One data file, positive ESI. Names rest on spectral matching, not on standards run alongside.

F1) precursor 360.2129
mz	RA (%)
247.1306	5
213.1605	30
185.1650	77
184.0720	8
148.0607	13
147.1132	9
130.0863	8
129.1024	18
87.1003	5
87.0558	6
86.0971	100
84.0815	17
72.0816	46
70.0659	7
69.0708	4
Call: Ion C16H30N3O6+, likely [M+H]+ of C16H29N3O6; structure open. Likely class: Polypeptides. Observed at 35 s.
Structure candidates for C16H29N3O6 [M+H]+, most likely first: 0.48 Ile-Val-Glu, CCC(C)C(N)C(=O)NC(C(=O)NC(CCC(=O)O)C(=O)O)C(C)C | 0.06 Leu-Val-Glu, CC(C)CC(N)C(=O)NC(C(=O)NC(CCC(=O)O)C(=O)O)C(C)C | 0.04 Val-Ile-Glu, CCC(C)C(NC(=O)C(N)C(C)C)C(=O)NC(CCC(=O)O)C(=O)O | 0.42 something else

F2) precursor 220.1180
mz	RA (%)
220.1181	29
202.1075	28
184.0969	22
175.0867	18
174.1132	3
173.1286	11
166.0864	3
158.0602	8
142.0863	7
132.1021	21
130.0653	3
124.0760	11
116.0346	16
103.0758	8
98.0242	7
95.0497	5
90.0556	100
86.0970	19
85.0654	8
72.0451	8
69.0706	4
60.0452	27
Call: Level 3: C9H17NO5 | [M+H]+ | pantothenic acid or isomer | OCC(C)(C)C(O)C(=O)NCCC(=O)O. Observed at 31 s.

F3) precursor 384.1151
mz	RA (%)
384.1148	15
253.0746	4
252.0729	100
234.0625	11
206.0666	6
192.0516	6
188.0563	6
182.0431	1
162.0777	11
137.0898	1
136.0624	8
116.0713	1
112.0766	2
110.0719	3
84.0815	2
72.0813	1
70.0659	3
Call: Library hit: S-N6-succinyladenosine; C14H17N5O8; [M+H]+; c1nc(NC(CC(=O)O)C(=O)O)c2ncn(C3OC(CO)C(O)C3O)c2n1. Compound class: Nucleosides, nucleotides, and analogues > Purine nucleosides. Observed at 34 s.

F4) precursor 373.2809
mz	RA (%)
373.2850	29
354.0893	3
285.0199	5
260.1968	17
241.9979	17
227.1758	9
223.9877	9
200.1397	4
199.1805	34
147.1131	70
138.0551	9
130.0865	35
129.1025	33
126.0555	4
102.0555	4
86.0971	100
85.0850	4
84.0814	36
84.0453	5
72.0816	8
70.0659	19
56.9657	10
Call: Fragment formulas: 147.1131 C6H15N2O2+, 86.0971 C5H12N+, 84.0814 C5H10N+. Level 2: isoleucylisoleucyllysine | C18H36N4O4 | [M+H]+ | C(N)(C(=O)NC(C(=O)NC(CCCCN)C(=O)O)C(C)CC)C(C)CC Stereochemistry is not determined. (Organic Polymers / Polypeptides). Observed at 30 s.

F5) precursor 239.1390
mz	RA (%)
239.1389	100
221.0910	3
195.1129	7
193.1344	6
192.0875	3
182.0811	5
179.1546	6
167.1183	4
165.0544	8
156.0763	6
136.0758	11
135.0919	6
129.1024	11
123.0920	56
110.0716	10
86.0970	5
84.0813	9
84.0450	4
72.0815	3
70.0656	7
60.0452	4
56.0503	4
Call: Fragments: 136.0758 C8H10NO+, 129.1024 C6H13N2O+, 123.0920 C7H11N2+, 84.0813 C5H10N+. Ion formula probably C12H19N2O3+. Observed at 31 s.

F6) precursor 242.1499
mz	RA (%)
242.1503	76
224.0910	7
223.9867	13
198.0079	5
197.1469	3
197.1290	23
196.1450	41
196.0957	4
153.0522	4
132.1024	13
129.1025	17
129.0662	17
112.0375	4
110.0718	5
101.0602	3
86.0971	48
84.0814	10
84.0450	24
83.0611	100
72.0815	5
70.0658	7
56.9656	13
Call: Fragments: 196.1450 C10H18N3O+, 86.0971 C5H12N+, 83.0611 C4H7N2+. Composition C11H20N3O3+; not identified further. Likely class: Carboxylic acids and derivatives. Observed at 30 s.

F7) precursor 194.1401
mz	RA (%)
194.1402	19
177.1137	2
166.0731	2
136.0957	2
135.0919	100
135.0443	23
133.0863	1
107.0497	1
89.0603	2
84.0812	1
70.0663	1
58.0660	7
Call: Ion C9H16N5+, likely [M+H]+ of C9H15N5; structure open. Observed at 35 s.

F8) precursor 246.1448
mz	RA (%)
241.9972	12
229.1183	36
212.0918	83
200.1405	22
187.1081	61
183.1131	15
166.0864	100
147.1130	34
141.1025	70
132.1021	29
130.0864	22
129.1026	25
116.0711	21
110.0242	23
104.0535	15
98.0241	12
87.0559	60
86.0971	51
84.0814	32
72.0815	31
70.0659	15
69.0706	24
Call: Assigned ions: 166.0864 C9H12NO2+, 141.1025 C7H13N2O+. Ion C10H20N3O4+, likely [M+H]+ of C10H19N3O4; structure open. Likely class: Carboxylic acids and derivatives. Observed at 33 s.
Structure candidates for C10H19N3O4 [M+H]+, most likely first: 0.11 Asparaginyl-Isoleucine, CCC(C)C(NC(=O)C(N)CC(N)=O)C(=O)O | 0.05 Asn-Leu, CC(C)CC(NC(=O)C(N)CC(N)=O)C(=O)O | 0.84 something else

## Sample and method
Organism or sample type: Rattus norvegicus
Instrument: Q Exactive
Study design: Male Sprague Dawley rats were fed a control diet or a prebiotic diet (galactooligosaccharides and polydextrose) and fecal and plasma metabolomes were profiled by untargeted LC-MS/MS. Some animals were also subjected to sleep deprivation or social defeat stress. Samples were taken over several time points, alongside environmental samples, blanks and standards.
Sample: strain: Sprague Dawley; material: feces; extract: methanol-water methanol-water (1:1); method: C18 reverse phase, positive mode, Q Exactive; latitude and longitude as deposited: 42.06 N, 87.67 W; treatment: control diet; time: time point 2
Project: ONR Primary - Stool and Plasma
